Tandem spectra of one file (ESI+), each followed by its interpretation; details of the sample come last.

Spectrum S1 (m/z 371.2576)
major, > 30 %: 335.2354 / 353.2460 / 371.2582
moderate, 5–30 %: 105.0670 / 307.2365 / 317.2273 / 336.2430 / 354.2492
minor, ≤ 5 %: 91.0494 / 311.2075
Ion formula C24H35O3+; adduct and structure open. Possibly formed in the source. It comes off at 15.1 min.

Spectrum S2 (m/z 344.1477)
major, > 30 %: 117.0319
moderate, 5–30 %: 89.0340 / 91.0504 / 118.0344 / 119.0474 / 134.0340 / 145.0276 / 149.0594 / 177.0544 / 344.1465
Ion formula C19H22NO5+; adduct and structure open. Likely class: Cinnamic acids and derivatives. It comes off at 11.5 min.

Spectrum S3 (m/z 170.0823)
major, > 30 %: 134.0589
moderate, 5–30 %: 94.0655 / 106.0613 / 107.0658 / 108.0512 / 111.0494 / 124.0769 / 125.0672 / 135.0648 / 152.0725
Likely formula C8H11NO3 ([M+H]+, ion C8H12NO3+). It comes off at 2.1 min.
Ranked candidates for C8H11NO3 [M+H]+: 35% pyridoxine, Cc1ncc(CO)c(CO)c1O | 4% MR93B, CC(O)C(=Cc1cocn1)CO | 61% not listed

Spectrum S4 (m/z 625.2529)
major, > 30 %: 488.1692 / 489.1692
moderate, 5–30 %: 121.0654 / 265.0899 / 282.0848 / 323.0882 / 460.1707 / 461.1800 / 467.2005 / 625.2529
Likely formula C36H36N2O8 ([M+H]+, ion C36H37N2O8+). It comes off at 12.2 min.
Ranked candidates for C36H36N2O8 [M+H]+: 11% Cannabisin D, COc1cc(C2c3cc(O)c(OC)cc3C=C(C(=O)NCCc3ccc(O)cc3)C2C(=O)NCCc2ccc(O)cc2)ccc1O | 5% COc1cc(C2c3cc(O)c(OC)cc3C(=CC(=O)NCCc3ccc(O)cc3)C2C(=O)NCCc2ccc(O)cc2)ccc1O | 3% Grossamide or its isomer, COc1cc(C2Oc3c(OC)cc(C=CC(=O)NCCc4ccc(O)cc4)cc3C2C(=O)NCCc2ccc(O)cc2)ccc1O | 3% COc1cc(C=C(C(=O)NCCc2ccc(O)cc2)C(=Cc2ccc(O)c(OC)c2)C(=O)NCCc2ccc(O)cc2)ccc1O | 78% not listed

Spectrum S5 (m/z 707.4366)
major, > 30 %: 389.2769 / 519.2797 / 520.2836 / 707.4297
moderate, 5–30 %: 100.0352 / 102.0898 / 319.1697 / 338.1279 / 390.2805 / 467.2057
Main product ions: 467.2057 C22H31N2O9+, 102.0898 C5H12NO+. Tentative composition C35H59N6O9+. It comes off at 12.2 min.

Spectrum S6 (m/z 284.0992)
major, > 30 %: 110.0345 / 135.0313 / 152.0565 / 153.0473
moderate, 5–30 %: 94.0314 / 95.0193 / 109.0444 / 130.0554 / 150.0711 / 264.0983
Likely formula C10H13N5O5 ([M+H]+, ion C10H14N5O5+). It comes off at 2.7 min.
Ranked candidates for C10H13N5O5 [M+H]+: 26% Guanosine, Nc1nc2c(ncn2C2OC(CO)C(O)C2O)c(=O)[nH]1 | 4% Nc1nc2c(ncn2C2(O)C(O)COC2CO)c(=O)[nH]1 | 70% not listed

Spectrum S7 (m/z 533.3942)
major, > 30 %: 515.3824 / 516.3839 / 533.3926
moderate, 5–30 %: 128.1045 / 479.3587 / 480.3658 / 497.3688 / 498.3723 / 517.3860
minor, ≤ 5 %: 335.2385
Peaks explained: 515.3824 C31H51N2O4+, 497.3688 C31H49N2O3+, 479.3587 C31H47N2O2+. Likely formula C31H52N2O5 ([M+H]+, ion C31H53N2O5+). It comes off at 13.6 min.
Ranked candidates for C31H52N2O5 [M+H]+: 19% CC(=O)NCCCCCNC(=O)CCC(C)C1CCC2C3C(=O)CC4CC(O)CCC4(C)C3CC(O)C12C (in silico) | 81% not listed

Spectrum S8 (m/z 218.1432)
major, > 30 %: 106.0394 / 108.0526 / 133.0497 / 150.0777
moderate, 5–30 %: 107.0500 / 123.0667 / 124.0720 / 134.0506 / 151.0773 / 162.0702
No annotation. It comes off at 8.3 min.

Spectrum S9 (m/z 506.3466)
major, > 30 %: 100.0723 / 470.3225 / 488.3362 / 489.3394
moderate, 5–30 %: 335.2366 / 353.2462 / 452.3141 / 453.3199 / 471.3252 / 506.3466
Likely formula C29H47NO6 ([M+H]+, ion C29H48NO6+). Likely class: Steroids and steroid derivatives. It comes off at 13.8 min.

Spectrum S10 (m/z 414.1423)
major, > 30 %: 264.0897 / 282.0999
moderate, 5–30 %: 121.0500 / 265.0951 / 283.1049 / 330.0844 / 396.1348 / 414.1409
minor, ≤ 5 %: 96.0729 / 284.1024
Fragment formulas: 396.1348 C16H22N5O5S+, 330.0844 C11H16N5O5S+. Likely formula C16H23N5O6S ([M+H]+, ion C16H24N5O6S+). Likely class: Purine nucleosides. It comes off at 6.4 min.

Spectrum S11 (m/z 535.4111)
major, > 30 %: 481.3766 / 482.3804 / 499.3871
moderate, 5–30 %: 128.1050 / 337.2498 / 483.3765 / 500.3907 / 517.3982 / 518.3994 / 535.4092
Likely formula C31H54N2O5 ([M+H]+, ion C31H55N2O5+). It comes off at 14.8 min.
Ranked candidates for C31H54N2O5 [M+H]+: 10% N-acetyl-cadaverine-CA, CC(=O)NCCCCCNC(=O)CCC(C)C1CCC2C3C(O)CC4CC(O)CCC4(C)C3CC(O)C12C (in silico) | 4% CC(=O)NCCCCCNC(=O)CCC(C)C1CCC2C3C(O)C(O)C4CC(O)CCC4(C)C3CCC12C (in silico) | 86% not listed

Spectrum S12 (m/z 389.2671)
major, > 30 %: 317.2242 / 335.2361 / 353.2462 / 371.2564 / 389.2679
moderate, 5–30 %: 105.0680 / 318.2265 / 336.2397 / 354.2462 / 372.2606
Ion formula C24H37O4+; adduct and structure open. It comes off at 14.0 min.

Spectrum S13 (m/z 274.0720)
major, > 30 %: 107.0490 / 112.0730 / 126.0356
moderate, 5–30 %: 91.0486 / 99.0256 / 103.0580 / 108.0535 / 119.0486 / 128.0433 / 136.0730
Unassigned. It comes off at 7.3 min.

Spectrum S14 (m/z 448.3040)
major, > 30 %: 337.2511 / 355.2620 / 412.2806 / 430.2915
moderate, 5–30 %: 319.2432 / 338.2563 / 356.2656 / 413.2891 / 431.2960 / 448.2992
Assigned ions: 430.2915 C26H40NO4+, 355.2620 C24H35O2+, 337.2511 C24H33O+. Ion formula C26H42NO5+; adduct and structure open. Likely class: Steroids and steroid derivatives. It comes off at 15.4 min.

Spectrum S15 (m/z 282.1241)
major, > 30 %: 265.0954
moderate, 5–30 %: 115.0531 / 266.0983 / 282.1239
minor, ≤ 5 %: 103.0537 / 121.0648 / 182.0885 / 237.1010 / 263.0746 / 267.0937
Ion formula C16H16N3O2+; adduct and structure open. It comes off at 6.3 min.

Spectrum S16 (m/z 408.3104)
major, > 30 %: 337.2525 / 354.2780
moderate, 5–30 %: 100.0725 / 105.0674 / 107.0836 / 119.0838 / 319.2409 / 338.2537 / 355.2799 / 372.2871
Level 3: related to the [M+H]+ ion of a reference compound, CC(CCC(=O)OCCN)C1CCC2C3C(O)CC4CC(O)CCC4(C)C3CC(O)C12C, with -C2H4O (-44.0262 Da). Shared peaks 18, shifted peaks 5. Ion C24H42NO4+, neutral C24H41NO4. Treat the relationship as a lead only. It comes off at 14.4 min.

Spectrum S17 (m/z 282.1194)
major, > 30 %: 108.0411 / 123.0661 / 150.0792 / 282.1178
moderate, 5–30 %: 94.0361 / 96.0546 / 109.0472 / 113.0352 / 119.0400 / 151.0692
Peaks explained: 113.0352 C4H5N2O2+, 96.0546 C4H6N3+. Ion formula C11H16N5O4+; adduct and structure open. Likely class: Purine nucleosides. It comes off at 3.4 min.

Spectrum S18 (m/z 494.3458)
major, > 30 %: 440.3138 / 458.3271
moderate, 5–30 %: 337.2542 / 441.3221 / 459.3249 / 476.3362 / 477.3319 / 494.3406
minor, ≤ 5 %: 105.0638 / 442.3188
Likely formula C28H47NO6 ([M+H]+, ion C28H48NO6+). It comes off at 14.6 min.
Ranked candidates for C28H47NO6 [M+H]+: 21% CCOC(=O)CNC(=O)CCC(C)C1CCC2C3C(O)CC4CC(O)CCC4(C)C3CC(O)C12C | 79% not listed

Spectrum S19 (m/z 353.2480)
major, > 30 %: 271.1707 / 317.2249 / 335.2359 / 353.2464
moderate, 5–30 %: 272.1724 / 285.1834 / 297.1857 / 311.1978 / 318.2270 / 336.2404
Ion formula C24H33O2+; adduct and structure open. It comes off at 15.0 min.

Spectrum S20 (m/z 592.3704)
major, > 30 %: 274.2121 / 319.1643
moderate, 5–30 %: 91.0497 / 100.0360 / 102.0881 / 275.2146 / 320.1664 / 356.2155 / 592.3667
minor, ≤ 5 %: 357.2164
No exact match. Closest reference: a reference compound, CC(=O)NCCCCCN(O)C(=O)CCC(=O)NCCCCCN(O)C(=O)CCC(=O)NCCCCCN(O)C(=O)Cc1ccccc1 ([M+H]+ 679.4025), shifted by -87.0320 (-C3H5NO2). 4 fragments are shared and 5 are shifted. Ion C30H50N5O7+, neutral C30H49N5O7. The formula is firmer than the structure. It comes off at 12.1 min.

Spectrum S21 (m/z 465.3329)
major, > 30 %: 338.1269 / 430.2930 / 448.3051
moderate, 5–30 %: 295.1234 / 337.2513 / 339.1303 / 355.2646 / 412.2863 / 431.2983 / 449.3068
Likely formula C26H41NO5 ([M+NH4]+, ion C26H45N2O5+). It comes off at 15.4 min.

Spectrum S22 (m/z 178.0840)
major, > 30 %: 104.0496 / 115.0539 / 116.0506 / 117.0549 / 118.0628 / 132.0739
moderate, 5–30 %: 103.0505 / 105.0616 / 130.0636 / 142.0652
Fragment formulas: 142.0652 C10H8N+, 130.0636 C9H8N+, 118.0628 C8H8N+, 116.0506 C8H6N+, 115.0539 C9H7+, 104.0496 C7H6N+. Likely formula C10H11NO2 ([M+H]+, ion C10H12NO2+). It comes off at 7.6 min.

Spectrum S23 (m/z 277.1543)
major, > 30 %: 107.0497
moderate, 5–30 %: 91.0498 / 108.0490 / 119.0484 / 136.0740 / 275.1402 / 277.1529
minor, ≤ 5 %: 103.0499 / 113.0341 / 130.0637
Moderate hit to Cyclo(Tyr-Leu), CC(C)CC1NC(=O)C(Cc2ccc(O)cc2)NC1=O; C15H20N2O3 as [M+H]+. The formula is firmer than the structure. It comes off at 7.1 min.

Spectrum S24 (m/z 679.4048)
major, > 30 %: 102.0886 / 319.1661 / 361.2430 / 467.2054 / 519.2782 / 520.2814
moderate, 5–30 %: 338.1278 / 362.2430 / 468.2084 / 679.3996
Ion formula C33H55N6O9+; adduct and structure open. Likely class: Benzene and substituted derivatives. It comes off at 10.8 min.

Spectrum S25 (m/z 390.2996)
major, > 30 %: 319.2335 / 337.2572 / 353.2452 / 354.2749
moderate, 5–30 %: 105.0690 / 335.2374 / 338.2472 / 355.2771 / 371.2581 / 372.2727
Ion formula C24H40NO3+; adduct and structure open. It comes off at 14.5 min.
Ranked candidates: 20% CC(CCC(N)=O)C1CCC2C3C(O)CC4CC(O)CCC4(C)C3CC(O)C12C as [M+H-H2O]+ | 9% CC(CCC(N)=O)C1CCC2C3C(=O)CC4CC(O)CCC4(C)C3CCC12C as [M+H]+ | 71% not listed

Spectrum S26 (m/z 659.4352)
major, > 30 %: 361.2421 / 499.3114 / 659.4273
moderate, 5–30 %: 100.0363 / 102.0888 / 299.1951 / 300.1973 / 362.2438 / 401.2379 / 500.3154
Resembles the [M+H]+ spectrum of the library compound (CC(=O)NCCCCCN(O)C(=O)CCC(=O)NCCCCCN(O)C(=O)CCC(=O)NCCCCCN(O)C(C)=O, m/z 603.3712); the precursor differs by +C4H8. (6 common, 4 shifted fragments) That gives C31H58N6O9 ([M+H]+). The link is tentative. It comes off at 11.4 min.

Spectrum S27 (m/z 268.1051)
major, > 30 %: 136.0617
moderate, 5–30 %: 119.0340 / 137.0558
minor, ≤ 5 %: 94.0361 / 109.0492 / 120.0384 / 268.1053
Likely formula C10H13N5O4 ([M+H]+, ion C10H14N5O4+). Likely class: Purine nucleosides. It comes off at 2.0 min.
Ranked candidates for C10H13N5O4 [M+H]+: 30% Adenosine, Nc1ncnc2c1ncn2C1OC(CO)C(O)C1O | 5% Nc1ncnc2c1ncn2C(CO)OC(C=O)CO | 5% 4-(6-aminopurin-9-yl)-2-(hydroxymethyl)oxolane-3,4-diol, Nc1ncnc2c1ncn2C1(O)COC(CO)C1O | 3% 2-(hydroxymethyl)-5-(2-imino-1H-purin-9-yl)oxolane-3,4-diol, N=c1nc2c(c[nH]1)ncn2C1OC(CO)C(O)C1O | 57% not listed

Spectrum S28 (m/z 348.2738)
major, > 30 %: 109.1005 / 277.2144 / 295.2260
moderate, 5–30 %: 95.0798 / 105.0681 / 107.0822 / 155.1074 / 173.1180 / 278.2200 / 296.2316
Likely formula C18H34O5 ([M+NH4]+, ion C18H38NO5+). It comes off at 14.1 min.

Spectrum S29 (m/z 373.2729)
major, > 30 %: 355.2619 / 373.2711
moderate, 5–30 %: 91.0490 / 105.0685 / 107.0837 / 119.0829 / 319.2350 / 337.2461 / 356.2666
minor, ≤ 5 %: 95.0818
Ion formula C24H37O3+; adduct and structure open. Likely class: Steroids and steroid derivatives. It comes off at 16.3 min.

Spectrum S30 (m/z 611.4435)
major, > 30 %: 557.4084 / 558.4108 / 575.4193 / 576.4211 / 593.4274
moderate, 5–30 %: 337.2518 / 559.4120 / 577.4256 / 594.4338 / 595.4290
Likely formula C37H58N2O5 ([M+H]+, ion C37H59N2O5+). It comes off at 15.5 min.
Ranked candidates for C37H58N2O5 [M+H]+: 15% CC(CCC(=O)NCCCCCNC(=O)Cc1ccccc1)C1CCC2C3C(O)CC4CC(O)CCC4(C)C3CC(O)C12C (in silico) | 5% Cc1ccc(C(=O)NCCCCCNC(=O)CCC(C)C2CCC3C4C(O)CC5CC(O)CCC5(C)C4CC(O)C23C)cc1 (in silico) | 80% not listed

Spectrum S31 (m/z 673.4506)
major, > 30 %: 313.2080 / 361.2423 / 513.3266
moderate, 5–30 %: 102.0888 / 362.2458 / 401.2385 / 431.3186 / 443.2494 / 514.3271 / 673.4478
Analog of C2 acyl DFO-D (CCC(=O)N(O)CCCCCNC(=O)CCC(=O)N(O)CCCCCNC(=O)CCC(=O)N(O)CCCCCNC(C)=O); mass difference +56.0626, +C4H8. 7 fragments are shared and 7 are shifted. Ion C32H61N6O9+, neutral C32H60N6O9. The link is tentative. It comes off at 12.4 min.

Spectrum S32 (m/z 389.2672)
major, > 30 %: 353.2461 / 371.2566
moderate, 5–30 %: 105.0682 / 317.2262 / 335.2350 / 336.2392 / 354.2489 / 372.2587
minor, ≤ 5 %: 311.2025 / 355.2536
Ion formula C24H37O4+; adduct and structure open. It comes off at 12.9 min.

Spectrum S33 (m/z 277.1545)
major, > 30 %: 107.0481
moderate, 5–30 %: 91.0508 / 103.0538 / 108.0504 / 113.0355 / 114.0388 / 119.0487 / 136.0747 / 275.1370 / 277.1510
Marker ions: 136.0747 tyrosine immonium, 107.0481 hydroxybenzyl. [M+H]+ of C15H20N2O3. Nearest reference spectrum Cyclo(Tyr-Leu), CC(C)CC1NC(=O)C(Cc2ccc(O)cc2)NC1=O; the fit is partial, so an isomer is as likely. It comes off at 7.7 min.

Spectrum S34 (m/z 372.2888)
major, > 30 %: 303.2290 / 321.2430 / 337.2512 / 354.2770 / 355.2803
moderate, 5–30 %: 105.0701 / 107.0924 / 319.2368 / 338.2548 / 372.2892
Ion formula C24H38NO2+; adduct and structure open. It comes off at 14.4 min.

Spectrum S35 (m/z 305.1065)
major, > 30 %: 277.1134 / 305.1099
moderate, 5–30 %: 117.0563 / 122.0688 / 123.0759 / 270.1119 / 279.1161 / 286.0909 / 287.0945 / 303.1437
No confident match or formula. It comes off at 5.1 min.

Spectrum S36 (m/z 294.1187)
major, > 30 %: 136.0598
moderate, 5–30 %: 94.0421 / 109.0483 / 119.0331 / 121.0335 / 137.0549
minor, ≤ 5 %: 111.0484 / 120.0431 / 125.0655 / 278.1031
Likely formula C12H15N5O4 ([M+H]+, ion C12H16N5O4+). It comes off at 5.6 min.
Ranked candidates for C12H15N5O4 [M+H]+: 7% C=CC1(n2cnc3c(N)ncnc32)OC(CO)C(O)C1O | 3% C=CC1(O)C(O)C(CO)OC1n1cnc2c(N)ncnc21 | 90% not listed

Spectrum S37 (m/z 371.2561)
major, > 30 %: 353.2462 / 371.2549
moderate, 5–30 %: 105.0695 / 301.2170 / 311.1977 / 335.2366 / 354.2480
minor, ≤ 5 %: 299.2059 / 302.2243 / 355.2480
Ion formula C24H35O3+; adduct and structure open. It comes off at 12.9 min.

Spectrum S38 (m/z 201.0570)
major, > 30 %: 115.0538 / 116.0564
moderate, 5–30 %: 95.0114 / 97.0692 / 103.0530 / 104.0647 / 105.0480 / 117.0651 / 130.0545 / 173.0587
No annotation. It comes off at 7.8 min.

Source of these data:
Species: Streptomyces fradiae
Acquired on: micrOTOF-Q II
Study design: Marine bacteria isolates were grown in A1 liquid medium and extracted with ethyl acetate for molecular networking. Isolates are annotated with insecticidal and cytotoxic activity and origin.
Extract: ethyl acetate
Insecticidal activity class: A
Medium: A1 liquid medium
Method: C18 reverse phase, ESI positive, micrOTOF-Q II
Material: bacterial culture extract
Dataset: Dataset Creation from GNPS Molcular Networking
